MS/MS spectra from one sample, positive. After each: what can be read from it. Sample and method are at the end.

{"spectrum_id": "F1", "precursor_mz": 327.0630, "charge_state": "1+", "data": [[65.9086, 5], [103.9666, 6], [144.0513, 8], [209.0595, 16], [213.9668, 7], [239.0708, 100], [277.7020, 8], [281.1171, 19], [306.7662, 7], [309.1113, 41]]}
Unknown. Retention 8.0 min.

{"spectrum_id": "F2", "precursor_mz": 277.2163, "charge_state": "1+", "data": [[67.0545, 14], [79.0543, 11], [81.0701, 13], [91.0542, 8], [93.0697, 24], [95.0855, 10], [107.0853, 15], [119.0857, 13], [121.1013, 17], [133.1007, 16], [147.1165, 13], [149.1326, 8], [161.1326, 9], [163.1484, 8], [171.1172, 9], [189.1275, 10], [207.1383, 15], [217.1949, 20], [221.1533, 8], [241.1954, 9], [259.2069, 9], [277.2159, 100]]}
The ion is C18H29O2+. Retention 8.2 min.
Fragment ions: m/z 277.2159 C18H29O2+ precursor; m/z 241.1954 C18H25+; m/z 221.1533 C14H21O2+; m/z 217.1949 C16H25+; m/z 207.1383 C13H19O2+; m/z 189.1275 C13H17O+; m/z 163.1484 C12H19+; m/z 161.1326 C12H17+; m/z 149.1326 C11H17+; m/z 147.1165 C11H15+; m/z 133.1007 C10H13+; m/z 121.1013 C9H13+; m/z 119.0857 C9H11+; m/z 107.0853 C8H11+; m/z 95.0855 C7H11+; m/z 93.0697 C7H9+; m/z 91.0542 C7H7+; m/z 81.0701 C6H9+; m/z 79.0543 C6H7+; m/z 67.0545 C5H7+

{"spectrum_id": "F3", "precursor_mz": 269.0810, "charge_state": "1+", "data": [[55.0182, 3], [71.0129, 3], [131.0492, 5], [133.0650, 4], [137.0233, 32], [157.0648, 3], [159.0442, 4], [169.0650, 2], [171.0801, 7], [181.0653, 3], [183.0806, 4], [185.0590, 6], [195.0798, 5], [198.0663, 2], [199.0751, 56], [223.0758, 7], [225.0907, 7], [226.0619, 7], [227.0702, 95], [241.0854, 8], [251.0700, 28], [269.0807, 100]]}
The ion is C16H13O4+. Retention 8.3 min.
Fragment ions: m/z 269.0807 C16H13O4+ precursor; m/z 251.0700 C16H11O3+; m/z 241.0854 C15H13O3+; m/z 227.0702 C14H11O3+; m/z 225.0907 C15H13O2+; m/z 223.0758 C15H11O2+; m/z 199.0751 C13H11O2+; m/z 195.0798 C14H11O+; m/z 185.0590 C12H9O2+; m/z 183.0806 C13H11O+; m/z 171.0801 C12H11O+; m/z 159.0442 C10H7O2+; m/z 137.0233 C7H5O3+; m/z 133.0650 C9H9O+; m/z 131.0492 C9H7O+

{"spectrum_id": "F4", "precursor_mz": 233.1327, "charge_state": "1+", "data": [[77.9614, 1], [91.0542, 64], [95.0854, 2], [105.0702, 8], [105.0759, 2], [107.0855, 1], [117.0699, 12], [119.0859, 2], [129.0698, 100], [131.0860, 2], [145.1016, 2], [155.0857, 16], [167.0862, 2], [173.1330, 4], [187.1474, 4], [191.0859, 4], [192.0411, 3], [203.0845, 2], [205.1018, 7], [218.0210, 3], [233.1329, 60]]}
The ion is C18H17+. Retention 8.0 min.
Fragment ions: m/z 233.1329 C18H17+ precursor; m/z 205.1018 C16H13+; m/z 191.0859 C15H11+; m/z 155.0857 C12H11+; m/z 129.0698 C10H9+; m/z 117.0699 C9H9+; m/z 105.0702 C8H9+; m/z 91.0542 C7H7+

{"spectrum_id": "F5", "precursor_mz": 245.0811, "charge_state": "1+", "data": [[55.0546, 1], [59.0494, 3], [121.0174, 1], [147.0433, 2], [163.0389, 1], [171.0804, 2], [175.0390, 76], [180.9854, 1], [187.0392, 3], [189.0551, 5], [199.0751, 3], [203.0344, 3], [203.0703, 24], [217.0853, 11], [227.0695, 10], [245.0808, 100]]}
Ion C14H13O4+, likely [M+H]+ of C14H12O4; structure open. Retention 8.1 min.
Fragment ions: m/z 245.0808 C14H13O4+ precursor; m/z 227.0695 C14H11O3+; m/z 217.0853 C13H13O3+; m/z 203.0703 C12H11O3+; m/z 203.0344 C11H7O4+; m/z 199.0751 C13H11O2+; m/z 189.0551 C11H9O3+; m/z 175.0390 C10H7O3+

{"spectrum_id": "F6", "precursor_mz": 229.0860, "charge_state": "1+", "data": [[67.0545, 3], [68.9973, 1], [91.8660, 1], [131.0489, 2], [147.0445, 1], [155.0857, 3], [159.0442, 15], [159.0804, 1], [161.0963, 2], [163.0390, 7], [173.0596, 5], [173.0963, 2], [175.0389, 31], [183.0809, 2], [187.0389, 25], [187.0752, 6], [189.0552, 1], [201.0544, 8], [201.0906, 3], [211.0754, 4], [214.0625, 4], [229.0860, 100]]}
The ion is C14H13O3+. Retention 8.3 min.
Fragment ions: m/z 229.0860 C14H13O3+ precursor; m/z 214.0625 C13H10O3+•; m/z 211.0754 C14H11O2+; m/z 201.0906 C13H13O2+; m/z 201.0544 C12H9O3+; m/z 189.0552 C11H9O3+; m/z 187.0752 C12H11O2+; m/z 187.0389 C11H7O3+; m/z 183.0809 C13H11O+; m/z 175.0389 C10H7O3+; m/z 173.0963 C12H13O+; m/z 173.0596 C11H9O2+; m/z 163.0390 C9H7O3+; m/z 159.0804 C11H11O+; m/z 159.0442 C10H7O2+; m/z 155.0857 C12H11+; m/z 131.0489 C9H7O+; m/z 67.0545 C5H7+

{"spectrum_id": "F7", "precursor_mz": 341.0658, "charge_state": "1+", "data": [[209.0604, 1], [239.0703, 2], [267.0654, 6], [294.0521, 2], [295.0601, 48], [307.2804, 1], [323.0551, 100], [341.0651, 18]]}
Ion C18H13O7+, likely [M+H]+ of C18H12O7; structure open. Retention 7.9 min.
Structure candidates for C18H12O7 [M+H]+, most likely first: Austocystin I, COc1c2c(cc3oc4cccc(O)c4c(=O)c13)OC1OC=CC21O 0.07; O=C1C=C(O)Cc2c1c(O)c1c(O)c3c(cc1c2O)OC1OC=CC31 0.05; COc1c2c(cc3c(=O)c4cccc(O)c4oc13)OC1OC=CC21O 0.04; not listed 0.84
Fragment ions: m/z 341.0651 C18H13O7+ precursor; m/z 323.0551 C18H11O6+; m/z 295.0601 C17H11O5+; m/z 267.0654 C16H11O4+

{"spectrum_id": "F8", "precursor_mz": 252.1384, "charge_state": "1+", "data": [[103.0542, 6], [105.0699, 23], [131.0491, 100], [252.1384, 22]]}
The ion is C17H18NO+. Retention 7.9 min.
Fragment ions: m/z 252.1384 C17H18NO+ precursor; m/z 131.0491 C9H7O+; m/z 105.0699 C8H9+; m/z 103.0542 C8H7+

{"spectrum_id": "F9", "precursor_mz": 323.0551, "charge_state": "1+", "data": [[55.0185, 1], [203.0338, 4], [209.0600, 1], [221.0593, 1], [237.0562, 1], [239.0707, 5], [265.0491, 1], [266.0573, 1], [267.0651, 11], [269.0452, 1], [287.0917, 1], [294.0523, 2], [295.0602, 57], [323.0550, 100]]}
The ion is C18H11O6+. May be an in-source fragment of F7. Retention 7.9 min.
Fragment ions: m/z 323.0550 C18H11O6+ precursor; m/z 295.0602 C17H11O5+; m/z 267.0651 C16H11O4+; m/z 239.0707 C15H11O3+; m/z 203.0338 C11H7O4+

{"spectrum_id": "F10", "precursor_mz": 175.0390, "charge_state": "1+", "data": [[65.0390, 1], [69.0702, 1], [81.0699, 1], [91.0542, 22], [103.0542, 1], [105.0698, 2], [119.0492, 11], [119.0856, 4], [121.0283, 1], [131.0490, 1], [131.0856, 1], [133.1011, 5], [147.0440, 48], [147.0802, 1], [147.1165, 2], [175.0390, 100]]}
The ion is C10H7O3+. Retention 8.1 min.
Fragment ions: m/z 175.0390 C10H7O3+ precursor; m/z 147.0440 C9H7O2+; m/z 119.0492 C8H7O+; m/z 91.0542 C7H7+

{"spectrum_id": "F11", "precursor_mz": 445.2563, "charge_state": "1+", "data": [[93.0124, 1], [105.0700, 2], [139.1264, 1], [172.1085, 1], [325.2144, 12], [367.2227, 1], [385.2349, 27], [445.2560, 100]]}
Ion C24H38NaO6+, likely [M+Na]+ of C24H38O6; structure open. Retention 8.6 min.
Fragment ions: m/z 445.2560 C24H38NaO6+ precursor; m/z 385.2349 C22H34NaO4+; m/z 325.2144 C20H30NaO2+; m/z 105.0700 C8H9+

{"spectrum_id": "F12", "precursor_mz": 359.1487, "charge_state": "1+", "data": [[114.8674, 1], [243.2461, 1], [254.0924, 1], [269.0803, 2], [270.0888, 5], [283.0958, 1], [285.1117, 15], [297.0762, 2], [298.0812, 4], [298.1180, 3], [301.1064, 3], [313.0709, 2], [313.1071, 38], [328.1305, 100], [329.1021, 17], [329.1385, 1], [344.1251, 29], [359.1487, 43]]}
The ion is C20H23O6+. Retention 7.8 min.
Structure candidates for C20H22O6 [M+H]+, most likely first: 1,2,3,6,7,8-hexamethoxyanthracene, COc1cc2cc3cc(OC)c(OC)c(OC)c3cc2c(OC)c1OC 0.09; COc1cc2c(ccc3cc(OC)c(OC)c(OC)c32)c(OC)c1OC (in silico) 0.07; 1,2,3,6,7,8-hexamethoxyphenanthrene, COc1cc2c(ccc3c(OC)c(OC)c(OC)cc32)c(OC)c1OC 0.07; 2,3,4,5,6,7-hexamethoxyphenanthrene, COc1cc2ccc3cc(OC)c(OC)c(OC)c3c2c(OC)c1OC 0.04; not listed 0.73
Fragment ions: m/z 359.1487 C20H23O6+ precursor; m/z 344.1251 C19H20O6+•; m/z 329.1021 C18H17O6+; m/z 328.1305 C19H20O5+•; m/z 313.1071 C18H17O5+; m/z 285.1117 C17H17O4+

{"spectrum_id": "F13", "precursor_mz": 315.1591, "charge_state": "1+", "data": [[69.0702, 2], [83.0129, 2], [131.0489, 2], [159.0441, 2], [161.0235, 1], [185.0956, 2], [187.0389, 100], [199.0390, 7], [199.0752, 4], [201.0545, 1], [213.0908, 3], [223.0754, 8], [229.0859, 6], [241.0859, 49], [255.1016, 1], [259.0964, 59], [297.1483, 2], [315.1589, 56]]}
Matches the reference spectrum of 2-(2-hydroxypropan-2-yl)-9-(3-methylbut-2-enyl)-2,3-dihydrofuro[3,2-g]chromen-7-one. Formula C19H22O4, ion [M+H]+, structure CC(C)=CCc1c2c(cc3ccc(=O)oc13)CC(C(C)(C)O)O2. Retention 8.4 min.
Fragment ions: m/z 315.1589 C19H23O4+ precursor; m/z 297.1483 C19H21O3+; m/z 259.0964 C15H15O4+ from *Cc1c2c(cc3ccc(=O)oc13)CC(C(C)(C)O)O2; m/z 255.1016 C16H15O3+ from *C1Cc2cc3ccc(=O)oc3c(CC=C(C)C)c2O1; m/z 241.0859 C15H13O3+; m/z 229.0859 C14H13O3+; m/z 213.0908 C14H13O2+; m/z 201.0545 C12H9O3+; m/z 199.0752 C13H11O2+; m/z 199.0390 C12H7O3+; m/z 187.0389 C11H7O3+; m/z 185.0956 C13H13O+; m/z 83.0129 C4H3O2+; m/z 69.0702 C5H9+ from *CC=C(C)C

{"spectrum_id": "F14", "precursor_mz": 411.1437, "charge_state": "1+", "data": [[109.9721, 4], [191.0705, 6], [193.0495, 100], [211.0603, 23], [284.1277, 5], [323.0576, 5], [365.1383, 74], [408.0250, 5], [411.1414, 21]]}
The ion is C23H23O7+. Retention 8.4 min.
Fragment ions: m/z 411.1414 C23H23O7+ precursor; m/z 365.1383 C22H21O5+; m/z 211.0603 C10H11O5+; m/z 193.0495 C10H9O4+; m/z 191.0705 C11H11O3+

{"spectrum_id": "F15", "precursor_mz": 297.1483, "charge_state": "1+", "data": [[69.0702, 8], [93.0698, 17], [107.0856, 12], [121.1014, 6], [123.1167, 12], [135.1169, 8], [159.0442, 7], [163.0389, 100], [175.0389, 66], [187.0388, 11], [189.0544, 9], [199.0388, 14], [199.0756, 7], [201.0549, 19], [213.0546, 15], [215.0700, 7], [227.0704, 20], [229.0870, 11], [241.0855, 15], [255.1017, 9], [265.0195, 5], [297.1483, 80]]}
The ion is C19H21O3+. Class: Prenol lipids. Retention 8.3 min.
Structure candidates for C19H22O4 [M+H-H2O]+, most likely first: Anisocoumarin h, CC(C)=CC(O)CC(C)=CCOc1ccc2ccc(=O)oc2c1 0.25; 7-(4-hydroxy-3,7-dimethylocta-2,6-dienoxy)chromen-2-one, CC(C)=CCC(O)C(C)=CCOc1ccc2ccc(=O)oc2c1 0.19; CC(C)=CCCC(=CCOc1ccc2ccc(=O)oc2c1)CO (in silico) 0.09; C=C(C)C(O)CCC(C)=CCOc1ccc2ccc(=O)oc2c1 0.04; CC(=CCOc1ccc2ccc(=O)oc2c1)CC=CC(C)(C)O 0.04; not listed 0.39
Fragment ions: m/z 297.1483 C19H21O3+ precursor; m/z 255.1017 C16H15O3+; m/z 241.0855 C15H13O3+; m/z 227.0704 C14H11O3+; m/z 215.0700 C13H11O3+; m/z 213.0546 C13H9O3+; m/z 201.0549 C12H9O3+; m/z 199.0756 C13H11O2+; m/z 199.0388 C12H7O3+; m/z 189.0544 C11H9O3+; m/z 187.0388 C11H7O3+; m/z 175.0389 C10H7O3+; m/z 163.0389 C9H7O3+; m/z 159.0442 C10H7O2+; m/z 135.1169 C10H15+; m/z 123.1167 C9H15+; m/z 121.1014 C9H13+; m/z 107.0856 C8H11+; m/z 93.0698 C7H9+; m/z 69.0702 C5H9+

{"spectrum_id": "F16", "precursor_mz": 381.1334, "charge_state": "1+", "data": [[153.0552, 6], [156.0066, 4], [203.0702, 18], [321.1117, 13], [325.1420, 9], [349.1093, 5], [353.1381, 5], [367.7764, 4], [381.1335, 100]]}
The ion is C22H21O6+. Retention 8.0 min.
Structure candidates for C22H20O6 [M+H]+, most likely first: COc1cc2c(cc1O)OCC1Oc3c(ccc4c3C=CC(C)(C)O4)C(=O)C21 0.08; C=C(C)C1Cc2c(ccc3c2OC2COc4cc(OC)c(O)cc4C2C3=O)O1 0.08; COc1cc2c(cc1O)C1C(=O)c3ccc4c(c3OC1CO2)C=CC(C)(C)O4 0.04; C=C(C)C1Cc2c(ccc3c2OC2COc4cc(O)c(OC)cc4C2C3=O)O1 (in silico) 0.03; not listed 0.77
Fragment ions: m/z 381.1335 C22H21O6+ precursor; m/z 353.1381 C21H21O5+; m/z 321.1117 C20H17O4+; m/z 203.0702 C12H11O3+; m/z 153.0552 C8H9O3+

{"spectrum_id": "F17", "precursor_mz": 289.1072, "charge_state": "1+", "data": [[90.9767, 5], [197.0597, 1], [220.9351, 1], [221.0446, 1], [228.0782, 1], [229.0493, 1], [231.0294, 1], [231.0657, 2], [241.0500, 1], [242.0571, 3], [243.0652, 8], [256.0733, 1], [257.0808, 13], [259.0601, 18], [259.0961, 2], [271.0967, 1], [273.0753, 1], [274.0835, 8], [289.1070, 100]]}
[M+H]+ of 5,10-dimethoxy-2,2-dimethylpyrano[3,2-g]chromen-8-one (C16H16O5); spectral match. COc1c2c(c(OC)c3oc(=O)ccc13)OC(C)(C)C=C2. Retention 7.9 min.
Fragment ions: m/z 289.1070 C16H17O5+ precursor; m/z 274.0835 C15H14O5+•; m/z 273.0753 C15H13O5+; m/z 271.0967 C16H15O4+; m/z 259.0961 C15H15O4+; m/z 259.0601 C14H11O5+; m/z 257.0808 C15H13O4+; m/z 243.0652 C14H11O4+; m/z 242.0571 C14H10O4+•; m/z 241.0500 C14H9O4+; m/z 231.0657 C13H11O4+; m/z 197.0597 C13H9O2+

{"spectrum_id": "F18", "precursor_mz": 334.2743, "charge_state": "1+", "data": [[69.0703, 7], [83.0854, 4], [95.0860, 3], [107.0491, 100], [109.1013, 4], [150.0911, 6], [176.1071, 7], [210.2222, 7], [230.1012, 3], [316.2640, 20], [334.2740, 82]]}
C21H35NO2, seen as [M+H]+. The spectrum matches 4-[(E)-3-Hydroxy-8,10-dimethyl-2-(methylamino)dodec-6-enyl]phenol, c1cc(O)ccc1CC(NC)C(O)CCC=CC(C)CC(C)CC (MSI level 2). Chain, branch and double-bond positions are not determined. Retention 7.9 min.
Fragment ions: m/z 334.2740 C21H36NO2+ precursor; m/z 316.2640 C21H34NO+; m/z 210.2222 C14H28N+; m/z 176.1071 C11H14NO+; m/z 150.0911 C9H12NO+; m/z 109.1013 C8H13+; m/z 107.0491 C7H7O+; m/z 95.0860 C7H11+; m/z 83.0854 C6H11+; m/z 69.0703 C5H9+

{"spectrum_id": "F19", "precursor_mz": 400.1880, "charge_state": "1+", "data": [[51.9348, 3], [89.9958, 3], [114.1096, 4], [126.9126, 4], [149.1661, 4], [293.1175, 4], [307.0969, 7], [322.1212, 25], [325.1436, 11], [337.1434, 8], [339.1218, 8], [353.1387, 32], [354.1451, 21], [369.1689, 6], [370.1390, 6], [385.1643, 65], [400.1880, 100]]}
Not annotated. Retention 7.8 min.

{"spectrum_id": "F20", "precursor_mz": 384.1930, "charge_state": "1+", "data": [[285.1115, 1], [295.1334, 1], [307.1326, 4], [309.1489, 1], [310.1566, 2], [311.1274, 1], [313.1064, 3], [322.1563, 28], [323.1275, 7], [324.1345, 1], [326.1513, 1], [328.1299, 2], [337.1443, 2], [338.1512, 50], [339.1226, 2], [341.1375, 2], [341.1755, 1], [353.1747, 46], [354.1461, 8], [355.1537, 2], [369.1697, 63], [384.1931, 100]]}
Not annotated. Retention 7.7 min.

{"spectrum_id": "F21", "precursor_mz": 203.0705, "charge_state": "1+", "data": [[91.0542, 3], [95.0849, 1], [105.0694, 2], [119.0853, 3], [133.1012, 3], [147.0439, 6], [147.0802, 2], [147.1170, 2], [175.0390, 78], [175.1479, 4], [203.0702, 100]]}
The ion is C12H11O3+. Retention 8.1 min.
Fragment ions: m/z 203.0702 C12H11O3+ precursor; m/z 175.0390 C10H7O3+; m/z 147.0439 C9H7O2+; m/z 119.0853 C9H11+

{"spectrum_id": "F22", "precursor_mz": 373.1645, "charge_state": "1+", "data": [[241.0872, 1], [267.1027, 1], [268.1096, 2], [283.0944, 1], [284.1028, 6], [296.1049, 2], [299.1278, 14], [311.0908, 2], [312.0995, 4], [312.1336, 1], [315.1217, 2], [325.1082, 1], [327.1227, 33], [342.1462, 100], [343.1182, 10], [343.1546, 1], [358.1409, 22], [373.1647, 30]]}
Tentative composition C21H25O6+. Possibly formed in the source. Retention 7.7 min.
Fragment ions: m/z 373.1647 C21H25O6+ precursor; m/z 358.1409 C20H22O6+•; m/z 343.1182 C19H19O6+; m/z 342.1462 C20H22O5+•; m/z 327.1227 C19H19O5+; m/z 299.1278 C18H19O4+

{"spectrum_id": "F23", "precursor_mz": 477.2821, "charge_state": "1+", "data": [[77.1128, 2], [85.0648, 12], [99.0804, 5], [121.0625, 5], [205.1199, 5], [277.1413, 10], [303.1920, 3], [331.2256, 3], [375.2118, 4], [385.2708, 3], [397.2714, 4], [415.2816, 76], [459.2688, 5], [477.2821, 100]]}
Ion C25H42NaO7+, likely [M+Na]+ of C25H42O7; structure open. Retention 8.5 min.
Structure candidates for C25H42O7 [M+Na]+, most likely first: CC=C(C)C(O)C(C)C=C(C)C(O)C(C)C=C(C)C(O)C(C)C=C(C)C(O)C(O)C(=O)O 0.31; GEX1Q4, COC(C(C)O)C(C)C1OC1(C)CC(C)C=CC=C(CO)C1OC(CC(=O)O)CCC1C 0.05; GEX1Q1, COC(C(C)O)C(C)C1OC1(C)CC(C)C=CC=C(C)C1OC(CC(=O)O)CC(O)C1C 0.04; not listed 0.60
Fragment ions: m/z 477.2821 C25H42NaO7+ precursor; m/z 415.2816 C24H40NaO4+; m/z 397.2714 C24H38NaO3+; m/z 385.2708 C23H38NaO3+; m/z 277.1413 C14H22NaO4+; m/z 205.1199 C11H18NaO2+; m/z 121.0625 C6H10NaO+; m/z 99.0804 C6H11O+; m/z 85.0648 C5H9O+

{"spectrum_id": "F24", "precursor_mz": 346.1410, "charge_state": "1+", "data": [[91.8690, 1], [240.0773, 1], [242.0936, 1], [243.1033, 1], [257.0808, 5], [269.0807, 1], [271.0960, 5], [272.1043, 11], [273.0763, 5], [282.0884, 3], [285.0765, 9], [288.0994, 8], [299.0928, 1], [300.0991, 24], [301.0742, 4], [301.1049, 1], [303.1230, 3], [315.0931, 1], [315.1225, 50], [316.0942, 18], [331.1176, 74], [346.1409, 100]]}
No confident match or formula. Retention 7.8 min.

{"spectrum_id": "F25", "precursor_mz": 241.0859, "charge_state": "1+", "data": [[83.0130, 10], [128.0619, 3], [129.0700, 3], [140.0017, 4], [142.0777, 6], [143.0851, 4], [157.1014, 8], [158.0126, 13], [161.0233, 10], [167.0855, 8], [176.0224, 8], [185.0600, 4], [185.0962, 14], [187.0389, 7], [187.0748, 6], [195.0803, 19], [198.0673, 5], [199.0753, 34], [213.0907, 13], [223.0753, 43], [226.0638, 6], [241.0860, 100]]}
The ion is C15H13O3+. Retention 8.4 min.
Fragment ions: m/z 241.0860 C15H13O3+ precursor; m/z 223.0753 C15H11O2+; m/z 213.0907 C14H13O2+; m/z 199.0753 C13H11O2+; m/z 198.0673 C13H10O2+•; m/z 195.0803 C14H11O+; m/z 187.0748 C12H11O2+; m/z 187.0389 C11H7O3+; m/z 185.0962 C13H13O+; m/z 185.0600 C12H9O2+; m/z 167.0855 C13H11+; m/z 161.0233 C9H5O3+; m/z 157.1014 C12H13+; m/z 143.0851 C11H11+; m/z 142.0777 C11H10+•; m/z 129.0700 C10H9+; m/z 83.0130 C4H3O2+

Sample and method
Mass spectrometer: Q Exactive
Sample metadata: material: NIH natural products library pooled plates 8, 10, 18, 20, 28; method: ddMS2 collision energy 20 eV with in-source fragmentation; run type: standard
Title: IIN - Benchmarking dataset - NIH Natural Products - Dilutions and in-source fragmentation experiments
MassIVE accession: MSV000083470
